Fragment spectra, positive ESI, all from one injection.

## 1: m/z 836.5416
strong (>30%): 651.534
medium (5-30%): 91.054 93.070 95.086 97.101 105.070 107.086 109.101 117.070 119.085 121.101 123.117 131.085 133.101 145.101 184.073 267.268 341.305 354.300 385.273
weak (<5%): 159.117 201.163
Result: PS 40:6, C46H78NO10P, [M+H]+; phosphatidylserine by its class-specific fragments. Sum composition; the individual chains are not resolved. It comes off at 47.0 min.
Peak formulas, by exact mass: 91.054 C7H7+; 93.070 C7H9+; 95.086 C7H11+; 97.101 C7H13+; 105.070 C8H9+; 107.086 C8H11+; 109.101 C8H13+; 117.070 C9H9+; 119.085 C9H11+; 121.101 C9H13+; 123.117 C9H15+; 131.085 C10H11+; 133.101 C10H13+; 145.101 C11H13+; 159.117 C12H15+; 201.163 C15H21+; 267.268 C18H35O+; 341.305 C21H41O3+; 354.300 C21H40NO3+

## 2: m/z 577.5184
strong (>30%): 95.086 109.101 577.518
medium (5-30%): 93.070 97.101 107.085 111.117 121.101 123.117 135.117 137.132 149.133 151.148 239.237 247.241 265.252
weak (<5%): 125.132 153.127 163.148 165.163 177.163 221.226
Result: Ion formula C37H69O4+; adduct and structure open. It comes off at 47.6 min.
Peak formulas, by exact mass: 93.070 C7H9+; 95.086 C7H11+; 97.101 C7H13+; 107.085 C8H11+; 109.101 C8H13+; 111.117 C8H15+; 121.101 C9H13+; 123.117 C9H15+; 125.132 C9H17+; 135.117 C10H15+; 137.132 C10H17+; 149.133 C11H17+; 151.148 C11H19+; 153.127 C10H17O+; 163.148 C12H19+; 165.163 C12H21+; 221.226 C16H29+; 239.237 C16H31O+; 247.241 C18H31+; 265.252 C18H33O+; 577.518 C37H69O4+ (precursor)

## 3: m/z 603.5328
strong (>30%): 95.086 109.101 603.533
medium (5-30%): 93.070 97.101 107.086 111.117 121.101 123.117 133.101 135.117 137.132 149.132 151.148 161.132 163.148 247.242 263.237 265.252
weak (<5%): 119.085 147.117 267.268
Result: Likely formula C39H72O5 ([M+H-H2O]+, ion C39H71O4+). Class: Glycerolipids. It comes off at 47.7 min.
Peak formulas, by exact mass: 93.070 C7H9+; 95.086 C7H11+; 97.101 C7H13+; 107.086 C8H11+; 109.101 C8H13+; 111.117 C8H15+; 119.085 C9H11+; 121.101 C9H13+; 123.117 C9H15+; 133.101 C10H13+; 135.117 C10H15+; 137.132 C10H17+; 147.117 C11H15+; 149.132 C11H17+; 151.148 C11H19+; 161.132 C12H17+; 163.148 C12H19+; 247.242 C18H31+; 263.237 C18H31O+; 265.252 C18H33O+; 267.268 C18H35O+; 603.533 C39H71O4+ (precursor)

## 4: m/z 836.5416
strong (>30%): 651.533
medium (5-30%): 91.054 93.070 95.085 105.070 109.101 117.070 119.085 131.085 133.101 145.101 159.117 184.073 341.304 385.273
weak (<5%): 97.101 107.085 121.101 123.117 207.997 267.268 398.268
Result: [M+H]+ of PS 40:6, C46H78NO10P (rule-based lipid annotation). Only the total of carbons and double bonds is known. It comes off at 48.0 min.
Peak formulas, by exact mass: 91.054 C7H7+; 93.070 C7H9+; 95.085 C7H11+; 97.101 C7H13+; 105.070 C8H9+; 107.085 C8H11+; 109.101 C8H13+; 117.070 C9H9+; 119.085 C9H11+; 123.117 C9H15+; 131.085 C10H11+; 133.101 C10H13+; 145.101 C11H13+; 159.117 C12H15+; 267.268 C18H35O+; 341.304 C21H41O3+

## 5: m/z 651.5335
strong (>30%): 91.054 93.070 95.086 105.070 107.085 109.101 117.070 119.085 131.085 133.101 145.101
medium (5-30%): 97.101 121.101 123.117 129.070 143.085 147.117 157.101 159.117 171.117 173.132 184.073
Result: Likely formula C43H72O5 ([M+H-H2O]+, ion C43H71O4+). It comes off at 48.5 min.
Peak formulas, by exact mass: 91.054 C7H7+; 93.070 C7H9+; 95.086 C7H11+; 97.101 C7H13+; 105.070 C8H9+; 107.085 C8H11+; 109.101 C8H13+; 117.070 C9H9+; 119.085 C9H11+; 121.101 C9H13+; 123.117 C9H15+; 129.070 C10H9+; 131.085 C10H11+; 133.101 C10H13+; 143.085 C11H11+; 145.101 C11H13+; 147.117 C11H15+; 157.101 C12H13+; 159.117 C12H15+; 171.117 C13H15+; 173.132 C13H17+; 184.073 C9H12O4+•

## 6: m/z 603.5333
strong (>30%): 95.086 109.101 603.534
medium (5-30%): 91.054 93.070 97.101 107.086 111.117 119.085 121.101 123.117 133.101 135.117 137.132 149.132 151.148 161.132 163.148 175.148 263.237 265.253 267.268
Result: Likely formula C39H72O5 ([M+H-H2O]+, ion C39H71O4+). It comes off at 48.7 min.
Peak formulas, by exact mass: 91.054 C7H7+; 93.070 C7H9+; 95.086 C7H11+; 97.101 C7H13+; 107.086 C8H11+; 109.101 C8H13+; 111.117 C8H15+; 119.085 C9H11+; 121.101 C9H13+; 123.117 C9H15+; 133.101 C10H13+; 135.117 C10H15+; 137.132 C10H17+; 149.132 C11H17+; 151.148 C11H19+; 161.132 C12H17+; 163.148 C12H19+; 175.148 C13H19+; 263.237 C18H31O+; 265.253 C18H33O+; 267.268 C18H35O+; 603.534 C39H71O4+ (precursor)

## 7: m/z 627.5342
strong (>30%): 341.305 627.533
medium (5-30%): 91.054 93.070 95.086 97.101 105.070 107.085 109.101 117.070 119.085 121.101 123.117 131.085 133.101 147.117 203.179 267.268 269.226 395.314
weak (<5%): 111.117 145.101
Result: Likely formula C41H72O5 ([M+H-H2O]+, ion C41H71O4+). It comes off at 49.0 min.
Peak formulas, by exact mass: 91.054 C7H7+; 93.070 C7H9+; 95.086 C7H11+; 97.101 C7H13+; 105.070 C8H9+; 107.085 C8H11+; 109.101 C8H13+; 111.117 C8H15+; 117.070 C9H9+; 119.085 C9H11+; 121.101 C9H13+; 123.117 C9H15+; 131.085 C10H11+; 133.101 C10H13+; 145.101 C11H13+; 147.117 C11H15+; 203.179 C15H23+; 267.268 C18H35O+; 269.226 C20H29+; 341.305 C21H41O3+; 395.314 C24H43O4+; 627.533 C41H71O4+ (precursor)

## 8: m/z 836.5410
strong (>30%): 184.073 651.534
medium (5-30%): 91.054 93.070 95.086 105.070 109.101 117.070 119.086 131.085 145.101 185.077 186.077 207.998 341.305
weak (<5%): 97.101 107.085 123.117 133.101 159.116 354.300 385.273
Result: Fragments are those of a phosphatidylserine. Mass fits PS 40:6, C46H78NO10P, as [M+H]+. Only the total of carbons and double bonds is known. It comes off at 49.5 min.
Peak formulas, by exact mass: 91.054 C7H7+; 93.070 C7H9+; 95.086 C7H11+; 105.070 C8H9+; 109.101 C8H13+; 117.070 C9H9+; 119.086 C9H11+; 131.085 C10H11+; 145.101 C11H13+; 341.305 C21H41O3+; 385.273 C25H37O3+

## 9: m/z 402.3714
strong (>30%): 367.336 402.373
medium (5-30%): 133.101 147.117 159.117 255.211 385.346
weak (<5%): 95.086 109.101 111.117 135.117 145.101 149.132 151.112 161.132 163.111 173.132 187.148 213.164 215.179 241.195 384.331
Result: Ion formula C27H48NO+; adduct and structure open. It comes off at 49.6 min.
Peak formulas, by exact mass: 95.086 C7H11+; 109.101 C8H13+; 111.117 C8H15+; 133.101 C10H13+; 135.117 C10H15+; 145.101 C11H13+; 147.117 C11H15+; 149.132 C11H17+; 151.112 C10H15O+; 159.117 C12H15+; 161.132 C12H17+; 163.111 C11H15O+; 173.132 C13H17+; 187.148 C14H19+; 213.164 C16H21+; 215.179 C16H23+; 367.336 C27H43+; 385.346 C27H45O+; 402.373 C27H48NO+ (precursor)

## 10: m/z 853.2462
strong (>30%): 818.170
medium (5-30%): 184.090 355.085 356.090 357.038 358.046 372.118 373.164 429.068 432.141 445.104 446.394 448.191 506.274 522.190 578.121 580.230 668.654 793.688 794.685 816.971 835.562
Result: Not annotated. It comes off at 50.3 min.

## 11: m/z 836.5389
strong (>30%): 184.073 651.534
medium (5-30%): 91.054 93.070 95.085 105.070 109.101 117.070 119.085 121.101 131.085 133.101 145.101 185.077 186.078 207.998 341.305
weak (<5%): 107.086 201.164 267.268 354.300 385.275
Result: phosphatidylserine; PS 40:6; C46H78NO10P; [M+H]+. Sum composition; the individual chains are not resolved. It comes off at 50.6 min.
Peak formulas, by exact mass: 91.054 C7H7+; 93.070 C7H9+; 95.085 C7H11+; 105.070 C8H9+; 107.086 C8H11+; 109.101 C8H13+; 117.070 C9H9+; 119.085 C9H11+; 121.101 C9H13+; 131.085 C10H11+; 133.101 C10H13+; 145.101 C11H13+; 201.164 C15H21+; 267.268 C18H35O+; 341.305 C21H41O3+; 354.300 C21H40NO3+; 385.275 C25H37O3+

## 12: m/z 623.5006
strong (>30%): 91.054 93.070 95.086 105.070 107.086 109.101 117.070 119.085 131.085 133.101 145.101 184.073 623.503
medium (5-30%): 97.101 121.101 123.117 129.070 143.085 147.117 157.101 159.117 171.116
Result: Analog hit: DG 36:6 | [M+H-H2O]+ | delta +28.0313 | +C2H4. 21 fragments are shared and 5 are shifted. That gives C41H67O4+. The link is tentative. It comes off at 51.2 min.
Peak formulas, by exact mass: 91.054 C7H7+; 93.070 C7H9+; 95.086 C7H11+; 97.101 C7H13+; 105.070 C8H9+; 107.086 C8H11+; 109.101 C8H13+; 117.070 C9H9+; 119.085 C9H11+; 121.101 C9H13+; 123.117 C9H15+; 131.085 C10H11+; 133.101 C10H13+; 143.085 C11H11+; 145.101 C11H13+; 147.117 C11H15+; 159.117 C12H15+; 171.116 C13H15+; 623.503 C41H67O4+ (precursor)

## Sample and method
Organism: Mus musculus
Mass spectrometer: LTQ Orbitrap Velos Pro
Preparation in this study: Lung homogenized in ammonium bicarbonate; MPLEx chloroform/methanol extraction, lipid (organic) phase analysed by LC-MS/MS on LTQ Orbitrap Velos Pro, positive mode.
Method: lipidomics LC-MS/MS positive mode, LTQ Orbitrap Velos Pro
Time: 7 days
Material: lung
Data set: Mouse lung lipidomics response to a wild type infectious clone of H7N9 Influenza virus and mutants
